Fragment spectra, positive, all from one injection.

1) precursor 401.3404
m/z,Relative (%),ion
95.087,18,C7H11+
119.087,15,C9H11+
157.099,15,
159.116,16,C12H15+
175.110,13,C12H15O+
193.120,21,C12H17O2+
253.198,15,
339.298,15,
357.312,13,C25H41O+ (loss of C2H4O)
365.320,37,C27H41+ (loss of 2 H2O)
383.330,100,C27H43O+ (loss of H2O)
384.335,26,
399.304,13,
401.341,66,C27H45O2+ (precursor)
Call: Ion formula C27H45O2+; adduct and structure open. RT = 577 s.
Chance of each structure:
  alfacalcidol, C=C1C(=CC=C2CCCC3(C)C2CCC3C(C)CCCC(C)C)CC(O)CC1O as [M+H]+ (0.09)
  7-Dehydrocholesterol 5,6-oxide, CC(C)CCCC(C)C1CCC2C3=CC4OC45CC(O)CCC5(C)C3CCC21C as [M+H]+ (0.05)
  cholestan-6-oxo-3,5-diol (LMST01010126), CC(C)CCCC(C)C1CCC2C3CC(=O)C4(O)CC(O)CCC4(C)C3CCC12C as [M+H-H2O]+ (0.04)
  none of these (0.82)

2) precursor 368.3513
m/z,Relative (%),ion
167.093,3,
209.892,3,
232.983,3,
282.313,55,C19H40N+ (loss of C4H6O2)
283.320,12,
301.295,4,
308.332,4,C21H42N+ (loss of C2H4O2)
309.329,4,
312.325,6,C20H42NO+ (loss of C3H4O)
315.146,3,
326.341,28,C21H44NO+ (loss of C2H2O)
327.342,11,
328.351,3,
368.353,100,C23H46NO2+ (precursor)
Call: Ion formula C23H46NO2+; adduct and structure open. RT = 675 s

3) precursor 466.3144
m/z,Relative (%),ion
159.122,14,
171.113,14,
213.171,14,
229.157,12,C16H21O+
319.245,14,
337.255,28,
338.250,15,
412.284,100,C26H38NO3+ (loss of 3 H2O)
413.286,19,
430.294,64,C26H40NO4+ (loss of 2 H2O)
431.301,16,
448.297,27,
448.328,12,
466.309,19,
Call: Ion formula C26H44NO6+; adduct and structure open. RT = 187 s

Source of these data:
Organism or sample type: Cyanobacteria
Acquired on: maXis
Study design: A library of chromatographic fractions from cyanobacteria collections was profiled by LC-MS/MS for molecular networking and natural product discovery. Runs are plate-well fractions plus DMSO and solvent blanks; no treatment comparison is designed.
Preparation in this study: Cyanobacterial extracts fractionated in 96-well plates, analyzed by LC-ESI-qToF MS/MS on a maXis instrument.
Method: LC-ESI-qToF MS/MS, maXis
Dataset: Cyanobacteria
Accession: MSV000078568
